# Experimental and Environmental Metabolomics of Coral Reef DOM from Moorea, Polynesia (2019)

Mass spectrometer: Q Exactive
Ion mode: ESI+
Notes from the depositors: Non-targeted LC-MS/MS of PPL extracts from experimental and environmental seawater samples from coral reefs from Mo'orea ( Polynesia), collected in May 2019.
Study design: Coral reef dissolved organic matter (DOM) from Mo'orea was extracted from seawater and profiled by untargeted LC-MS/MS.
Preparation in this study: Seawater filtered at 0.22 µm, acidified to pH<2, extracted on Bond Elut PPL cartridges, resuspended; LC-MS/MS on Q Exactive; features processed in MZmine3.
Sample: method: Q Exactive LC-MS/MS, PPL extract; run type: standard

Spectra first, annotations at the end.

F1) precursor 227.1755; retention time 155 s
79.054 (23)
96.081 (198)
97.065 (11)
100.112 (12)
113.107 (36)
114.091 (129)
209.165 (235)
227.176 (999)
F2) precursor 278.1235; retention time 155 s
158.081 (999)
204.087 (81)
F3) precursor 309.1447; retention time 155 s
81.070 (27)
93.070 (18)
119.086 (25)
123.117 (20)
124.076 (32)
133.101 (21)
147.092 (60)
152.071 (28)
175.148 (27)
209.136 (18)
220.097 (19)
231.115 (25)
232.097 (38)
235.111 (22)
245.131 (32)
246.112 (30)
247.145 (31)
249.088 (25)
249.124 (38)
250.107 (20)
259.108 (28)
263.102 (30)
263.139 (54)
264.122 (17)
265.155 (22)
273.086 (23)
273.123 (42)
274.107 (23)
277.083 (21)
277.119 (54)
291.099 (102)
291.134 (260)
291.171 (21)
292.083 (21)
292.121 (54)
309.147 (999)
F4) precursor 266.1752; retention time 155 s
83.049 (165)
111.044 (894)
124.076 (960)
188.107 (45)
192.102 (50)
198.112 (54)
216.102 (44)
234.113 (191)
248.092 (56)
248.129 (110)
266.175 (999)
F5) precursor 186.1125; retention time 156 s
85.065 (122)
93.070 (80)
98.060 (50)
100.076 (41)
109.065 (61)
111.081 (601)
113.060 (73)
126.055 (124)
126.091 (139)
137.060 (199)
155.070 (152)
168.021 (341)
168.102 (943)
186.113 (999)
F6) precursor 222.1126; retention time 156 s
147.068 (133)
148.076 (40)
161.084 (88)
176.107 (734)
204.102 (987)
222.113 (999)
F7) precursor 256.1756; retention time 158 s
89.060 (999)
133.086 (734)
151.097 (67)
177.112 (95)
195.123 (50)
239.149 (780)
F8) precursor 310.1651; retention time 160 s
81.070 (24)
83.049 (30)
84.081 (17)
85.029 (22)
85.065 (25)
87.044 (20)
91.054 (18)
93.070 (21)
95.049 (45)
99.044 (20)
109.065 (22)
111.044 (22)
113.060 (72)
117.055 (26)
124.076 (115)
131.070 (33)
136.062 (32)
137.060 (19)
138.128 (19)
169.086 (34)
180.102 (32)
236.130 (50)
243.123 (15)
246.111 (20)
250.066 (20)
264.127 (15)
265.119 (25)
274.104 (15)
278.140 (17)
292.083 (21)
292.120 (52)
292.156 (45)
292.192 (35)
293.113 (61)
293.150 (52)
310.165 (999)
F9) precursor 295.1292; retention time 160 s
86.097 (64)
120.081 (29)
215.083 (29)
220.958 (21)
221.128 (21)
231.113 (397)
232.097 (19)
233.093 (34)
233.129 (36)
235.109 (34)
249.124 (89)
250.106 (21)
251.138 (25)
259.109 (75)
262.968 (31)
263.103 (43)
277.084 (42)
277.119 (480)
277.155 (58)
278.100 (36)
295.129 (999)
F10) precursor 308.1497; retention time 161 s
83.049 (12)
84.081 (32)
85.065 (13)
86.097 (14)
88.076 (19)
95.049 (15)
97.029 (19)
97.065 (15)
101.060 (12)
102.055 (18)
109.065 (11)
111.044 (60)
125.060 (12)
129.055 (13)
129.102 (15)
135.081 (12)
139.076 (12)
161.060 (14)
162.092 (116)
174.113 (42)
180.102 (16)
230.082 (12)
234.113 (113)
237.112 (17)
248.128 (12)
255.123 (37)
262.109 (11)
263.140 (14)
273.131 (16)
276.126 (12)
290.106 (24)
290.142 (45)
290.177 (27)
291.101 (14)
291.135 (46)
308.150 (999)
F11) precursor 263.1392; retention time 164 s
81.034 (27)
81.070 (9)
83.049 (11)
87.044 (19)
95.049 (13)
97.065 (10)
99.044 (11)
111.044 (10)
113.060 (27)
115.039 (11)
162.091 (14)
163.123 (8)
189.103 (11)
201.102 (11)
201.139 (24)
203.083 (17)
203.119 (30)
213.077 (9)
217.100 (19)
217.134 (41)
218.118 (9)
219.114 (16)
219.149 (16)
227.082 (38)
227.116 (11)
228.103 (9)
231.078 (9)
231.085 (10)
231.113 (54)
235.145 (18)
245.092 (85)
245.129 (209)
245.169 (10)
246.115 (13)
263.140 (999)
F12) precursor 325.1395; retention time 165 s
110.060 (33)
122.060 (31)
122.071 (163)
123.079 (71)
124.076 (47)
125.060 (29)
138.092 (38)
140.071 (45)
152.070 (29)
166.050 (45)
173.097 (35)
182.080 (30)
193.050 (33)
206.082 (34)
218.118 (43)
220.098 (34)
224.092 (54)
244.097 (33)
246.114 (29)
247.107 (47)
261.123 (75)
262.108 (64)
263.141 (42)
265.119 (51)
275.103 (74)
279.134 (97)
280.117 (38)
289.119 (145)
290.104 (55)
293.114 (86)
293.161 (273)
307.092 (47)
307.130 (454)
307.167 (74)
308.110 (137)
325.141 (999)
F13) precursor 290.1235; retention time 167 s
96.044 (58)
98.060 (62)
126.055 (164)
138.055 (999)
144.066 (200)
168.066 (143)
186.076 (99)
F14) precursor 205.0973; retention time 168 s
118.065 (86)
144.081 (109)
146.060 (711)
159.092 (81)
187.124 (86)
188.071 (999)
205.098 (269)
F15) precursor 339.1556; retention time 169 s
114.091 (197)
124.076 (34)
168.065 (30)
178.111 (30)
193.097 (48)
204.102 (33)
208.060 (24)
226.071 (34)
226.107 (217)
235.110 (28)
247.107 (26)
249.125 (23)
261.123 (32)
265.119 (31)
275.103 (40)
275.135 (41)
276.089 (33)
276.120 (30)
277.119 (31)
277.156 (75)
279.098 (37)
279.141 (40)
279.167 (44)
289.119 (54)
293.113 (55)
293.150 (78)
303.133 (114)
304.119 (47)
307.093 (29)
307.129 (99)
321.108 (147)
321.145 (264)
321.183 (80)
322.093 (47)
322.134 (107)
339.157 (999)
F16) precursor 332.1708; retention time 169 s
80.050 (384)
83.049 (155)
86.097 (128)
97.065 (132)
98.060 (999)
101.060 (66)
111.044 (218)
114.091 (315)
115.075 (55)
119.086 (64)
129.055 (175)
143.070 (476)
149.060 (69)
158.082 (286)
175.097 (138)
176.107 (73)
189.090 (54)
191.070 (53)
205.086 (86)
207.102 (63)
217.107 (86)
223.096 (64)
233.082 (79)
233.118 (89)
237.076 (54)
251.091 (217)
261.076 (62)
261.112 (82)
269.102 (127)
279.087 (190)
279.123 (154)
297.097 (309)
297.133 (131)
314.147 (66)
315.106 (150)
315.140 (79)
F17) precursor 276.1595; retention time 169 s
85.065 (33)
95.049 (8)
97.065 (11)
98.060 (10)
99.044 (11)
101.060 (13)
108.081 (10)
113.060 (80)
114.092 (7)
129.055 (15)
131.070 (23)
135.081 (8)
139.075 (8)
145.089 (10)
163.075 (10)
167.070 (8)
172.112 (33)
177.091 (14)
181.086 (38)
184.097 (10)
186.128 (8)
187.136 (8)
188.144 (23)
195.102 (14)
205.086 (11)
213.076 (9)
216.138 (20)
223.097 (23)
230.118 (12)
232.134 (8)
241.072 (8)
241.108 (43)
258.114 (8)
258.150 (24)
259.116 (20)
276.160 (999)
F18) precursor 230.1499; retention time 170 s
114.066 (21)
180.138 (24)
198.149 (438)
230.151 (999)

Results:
F1 (227.1755): Ion formula C12H23N2O2+; adduct and structure open.
Peaks:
  m/z 79.054 C6H7+
  m/z 96.081 C6H10N+
  m/z 97.065 C6H9O+
  m/z 100.112 C6H14N+
  m/z 113.107 C6H13N2+
  m/z 114.091 C6H12NO+
  m/z 209.165 C12H21N2O+
  m/z 227.176 C12H23N2O2+ (precursor)
F2 (278.1235): C11H20NO7+; most likely C11H19NO7 as [M+H]+. No structure assigned. Class: Carboxylic acids and derivatives.
Peaks:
  m/z 158.081 C7H12NO3+
  m/z 204.087 C8H14NO5+
F3 (309.1447): Ion formula C15H21N2O5+; adduct and structure open.
Peaks:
  m/z 81.070 C6H9+
  m/z 93.070 C7H9+
  m/z 119.086 C9H11+
  m/z 123.117 C9H15+
  m/z 124.076 C7H10NO+
  m/z 133.101 C10H13+
  m/z 147.092 C9H11N2+
  m/z 152.071 C8H10NO2+
  m/z 175.148 C13H19+
  m/z 220.097 C12H14NO3+
  m/z 232.097 C13H14NO3+
  m/z 246.112 C14H16NO3+
  m/z 247.145 C14H19N2O2+
  m/z 249.088 C12H13N2O4+
  m/z 249.124 C13H17N2O3+
  m/z 250.107 C13H16NO4+
  m/z 259.108 C14H15N2O3+
  m/z 263.102 C13H15N2O4+
  m/z 263.139 C14H19N2O3+
  m/z 265.155 C14H21N2O3+
  m/z 273.123 C15H17N2O3+
  m/z 274.107 C15H16NO4+
  m/z 277.119 C14H17N2O4+
  m/z 291.134 C15H19N2O4+
  m/z 309.147 C15H21N2O5+ (precursor)
F4 (266.1752): Ion formula C15H24NO3+; adduct and structure open.
Peaks:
  m/z 83.049 C5H7O+
  m/z 111.044 C6H7O2+
  m/z 124.076 C7H10NO+
  m/z 188.107 C12H14NO+
  m/z 192.102 C11H14NO2+
  m/z 198.112 C10H16NO3+
  m/z 266.175 C15H24NO3+ (precursor)
F5 (186.1125): Ion formula C9H16NO3+; adduct and structure open.
Peaks:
  m/z 85.065 C5H9O+
  m/z 93.070 C7H9+
  m/z 98.060 C5H8NO+
  m/z 100.076 C5H10NO+
  m/z 109.065 C7H9O+
  m/z 111.081 C7H11O+
  m/z 113.060 C6H9O2+
  m/z 126.055 C6H8NO2+
  m/z 126.091 C7H12NO+
  m/z 137.060 C8H9O2+
  m/z 155.070 C8H11O3+
  m/z 168.102 C9H14NO2+
  m/z 186.113 C9H16NO3+ (precursor)
F6 (222.1126): C12H16NO3+; most likely C12H15NO3 as [M+H]+. No structure assigned.
Peaks:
  m/z 147.068 C9H9NO+•
  m/z 148.076 C9H10NO+
  m/z 176.107 C11H14NO+
  m/z 204.102 C12H14NO2+
  m/z 222.113 C12H16NO3+ (precursor)
F7 (256.1756): pentaethylene glycol, OCCOCCOCCOCCOCCO; C10H22O6, [M+NH4]+. No standard was run.
Peaks:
  m/z 89.060 C4H9O2+ (piece *CCOCCO)
  m/z 133.086 C6H13O3+ (piece *CCOCCOCCO)
  m/z 151.097 C6H15O4+ (piece *OCCOCCOCCO)
  m/z 177.112 C8H17O4+ (piece *CCOCCOCCOCCO)
  m/z 195.123 C8H19O5+ (piece *OCCOCCOCCOCCO)
  m/z 239.149 C10H23O6+
Possible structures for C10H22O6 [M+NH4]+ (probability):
  pentaethylene glycol, OCCOCCOCCOCCOCCO 0.91
  something else 0.09
F8 (310.1651): Ion formula C16H24NO5+; adduct and structure open. This ion alone may not settle the call.
Peaks:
  m/z 81.070 C6H9+
  m/z 83.049 C5H7O+
  m/z 84.081 C5H10N+
  m/z 85.029 C4H5O2+
  m/z 85.065 C5H9O+
  m/z 87.044 C4H7O2+
  m/z 91.054 C7H7+
  m/z 93.070 C7H9+
  m/z 95.049 C6H7O+
  m/z 99.044 C5H7O2+
  m/z 109.065 C7H9O+
  m/z 111.044 C6H7O2+
  m/z 113.060 C6H9O2+
  m/z 117.055 C5H9O3+
  m/z 124.076 C7H10NO+
  m/z 131.070 C6H11O3+
  m/z 137.060 C8H9O2+
  m/z 138.128 C9H16N+
  m/z 169.086 C9H13O3+
  m/z 180.102 C10H14NO2+
  m/z 243.123 C12H19O5+
  m/z 310.165 C16H24NO5+ (precursor)
F9 (295.1292): Ion formula C14H19N2O5+; adduct and structure open.
Peaks:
  m/z 86.097 C5H12N+
  m/z 120.081 C8H10N+
  m/z 215.083 C12H11N2O2+
  m/z 221.128 C12H17N2O2+
  m/z 231.113 C13H15N2O2+
  m/z 232.097 C13H14NO3+
  m/z 233.093 C12H13N2O3+
  m/z 233.129 C13H17N2O2+
  m/z 235.109 C12H15N2O3+
  m/z 249.124 C13H17N2O3+
  m/z 259.109 C14H15N2O3+
  m/z 263.103 C13H15N2O4+
  m/z 277.119 C14H17N2O4+
  m/z 295.129 C14H19N2O5+ (precursor)
F10 (308.1497): Ion formula C16H22NO5+; adduct and structure open.
Peaks:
  m/z 83.049 C5H7O+
  m/z 84.081 C5H10N+
  m/z 85.065 C5H9O+
  m/z 86.097 C5H12N+
  m/z 88.076 C4H10NO+
  m/z 95.049 C6H7O+
  m/z 97.029 C5H5O2+
  m/z 97.065 C6H9O+
  m/z 101.060 C5H9O2+
  m/z 102.055 C4H8NO2+
  m/z 109.065 C7H9O+
  m/z 111.044 C6H7O2+
  m/z 125.060 C7H9O2+
  m/z 129.055 C6H9O3+
  m/z 135.081 C9H11O+
  m/z 139.076 C8H11O2+
  m/z 161.060 C10H9O2+
  m/z 162.092 C10H12NO+
  m/z 174.113 C8H16NO3+
  m/z 180.102 C10H14NO2+
  m/z 230.082 C13H12NO3+
  m/z 234.113 C13H16NO3+
  m/z 237.112 C13H17O4+
  m/z 248.128 C14H18NO3+
  m/z 255.123 C13H19O5+
  m/z 308.150 C16H22NO5+ (precursor)
F11 (263.1392): Ion formula C14H19N2O3+; adduct and structure open.
Peaks:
  m/z 81.034 C5H5O+
  m/z 81.070 C6H9+
  m/z 83.049 C5H7O+
  m/z 87.044 C4H7O2+
  m/z 95.049 C6H7O+
  m/z 97.065 C6H9O+
  m/z 99.044 C5H7O2+
  m/z 111.044 C6H7O2+
  m/z 113.060 C6H9O2+
  m/z 115.039 C5H7O3+
  m/z 162.091 C10H12NO+
  m/z 163.123 C10H15N2+
  m/z 189.103 C11H13N2O+
  m/z 201.102 C12H13N2O+
  m/z 201.139 C13H17N2+
  m/z 203.119 C12H15N2O+
  m/z 217.134 C13H17N2O+
  m/z 218.118 C13H16NO2+
  m/z 219.114 C12H15N2O2+
  m/z 219.149 C13H19N2O+
  m/z 228.103 C14H14NO2+
  m/z 231.113 C13H15N2O2+
  m/z 235.145 C13H19N2O2+
  m/z 245.129 C14H17N2O2+
  m/z 263.140 C14H19N2O3+ (precursor)
F12 (325.1395): Ion formula C15H21N2O6+; adduct and structure open.
Peaks:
  m/z 110.060 C6H8NO+
  m/z 122.060 C7H8NO+
  m/z 125.060 C7H9O2+
  m/z 138.092 C8H12NO+
  m/z 140.071 C7H10NO2+
  m/z 152.070 C8H10NO2+
  m/z 166.050 C8H8NO3+
  m/z 173.097 C12H13O+
  m/z 182.080 C9H12NO3+
  m/z 193.050 C10H9O4+
  m/z 206.082 C11H12NO3+
  m/z 218.118 C13H16NO2+
  m/z 220.098 C12H14NO3+
  m/z 224.092 C11H14NO4+
  m/z 244.097 C14H14NO3+
  m/z 246.114 C14H16NO3+
  m/z 247.107 C13H15N2O3+
  m/z 261.123 C14H17N2O3+
  m/z 262.108 C14H16NO4+
  m/z 265.119 C13H17N2O4+
  m/z 275.103 C14H15N2O4+
  m/z 279.134 C14H19N2O4+
  m/z 289.119 C15H17N2O4+
  m/z 293.114 C14H17N2O5+
  m/z 307.130 C15H19N2O5+
  m/z 325.141 C15H21N2O6+ (precursor)
F13 (290.1235): Ion formula C12H20NO7+; adduct and structure open. Class: Organooxygen compounds.
Peaks:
  m/z 96.044 C5H6NO+
  m/z 98.060 C5H8NO+
  m/z 126.055 C6H8NO2+
  m/z 138.055 C7H8NO2+
  m/z 144.066 C6H10NO3+
  m/z 168.066 C8H10NO3+
  m/z 186.076 C8H12NO4+
F14 (205.0973): C11H12N2O2, seen as [M+H]+. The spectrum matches Tryptophan, NC(Cc1c[nH]c2ccccc12)C(=O)O (MSI level 2). Could also be O=C(O)CNCc1c[nH]c2ccccc12.
Peaks:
  m/z 118.065 C8H8N+
  m/z 144.081 C10H10N+
  m/z 146.060 C9H8NO+
  m/z 159.092 C10H11N2+
  m/z 188.071 C11H10NO2+
  m/z 205.098 C11H13N2O2+ (precursor)
F15 (339.1556): Ion formula C16H23N2O6+; adduct and structure open.
Peaks:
  m/z 114.091 C6H12NO+
  m/z 124.076 C7H10NO+
  m/z 168.065 C8H10NO3+
  m/z 178.111 C10H14N2O+•
  m/z 193.097 C10H13N2O2+
  m/z 204.102 C12H14NO2+
  m/z 208.060 C10H10NO4+
  m/z 226.071 C10H12NO5+
  m/z 226.107 C11H16NO4+
  m/z 261.123 C14H17N2O3+
  m/z 265.119 C13H17N2O4+
  m/z 275.103 C14H15N2O4+
  m/z 277.119 C14H17N2O4+
  m/z 277.156 C15H21N2O3+
  m/z 279.098 C13H15N2O5+
  m/z 289.119 C15H17N2O4+
  m/z 293.113 C14H17N2O5+
  m/z 293.150 C15H21N2O4+
  m/z 303.133 C16H19N2O4+
  m/z 304.119 C16H18NO5+
  m/z 307.129 C15H19N2O5+
  m/z 321.145 C16H21N2O5+
  m/z 339.157 C16H23N2O6+ (precursor)
F16 (332.1708): Ion formula C15H26NO7+; adduct and structure open.
Peaks:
  m/z 80.050 C5H6N+
  m/z 83.049 C5H7O+
  m/z 86.097 C5H12N+
  m/z 97.065 C6H9O+
  m/z 98.060 C5H8NO+
  m/z 101.060 C5H9O2+
  m/z 111.044 C6H7O2+
  m/z 114.091 C6H12NO+
  m/z 115.075 C6H11O2+
  m/z 119.086 C9H11+
  m/z 129.055 C6H9O3+
  m/z 143.070 C7H11O3+
  m/z 149.060 C9H9O2+
  m/z 158.082 C7H12NO3+
  m/z 175.097 C8H15O4+
  m/z 176.107 C11H14NO+
  m/z 205.086 C12H13O3+
  m/z 207.102 C12H15O3+
  m/z 217.107 C10H17O5+
  m/z 233.082 C13H13O4+
  m/z 233.118 C14H17O3+
  m/z 237.076 C12H13O5+
  m/z 251.091 C13H15O5+
  m/z 261.112 C15H17O4+
  m/z 269.102 C13H17O6+
  m/z 279.123 C15H19O5+
  m/z 297.133 C15H21O6+
F17 (276.1595): Ion formula C16H22NO3+; adduct and structure open.
Peaks:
  m/z 85.065 C5H9O+
  m/z 95.049 C6H7O+
  m/z 97.065 C6H9O+
  m/z 98.060 C5H8NO+
  m/z 99.044 C5H7O2+
  m/z 101.060 C5H9O2+
  m/z 108.081 C7H10N+
  m/z 113.060 C6H9O2+
  m/z 114.092 C6H12NO+
  m/z 129.055 C6H9O3+
  m/z 131.070 C6H11O3+
  m/z 135.081 C9H11O+
  m/z 139.075 C8H11O2+
  m/z 145.089 C10H11N+•
  m/z 163.075 C10H11O2+
  m/z 167.070 C9H11O3+
  m/z 172.112 C12H14N+
  m/z 177.091 C11H13O2+
  m/z 181.086 C10H13O3+
  m/z 184.097 C9H14NO3+
  m/z 186.128 C13H16N+
  m/z 188.144 C13H18N+
  m/z 195.102 C11H15O3+
  m/z 205.086 C12H13O3+
  m/z 216.138 C14H18NO+
  m/z 230.118 C14H16NO2+
  m/z 232.134 C14H18NO2+
  m/z 258.150 C16H20NO2+
  m/z 276.160 C16H22NO3+ (precursor)
F18 (230.1499): Unassigned.
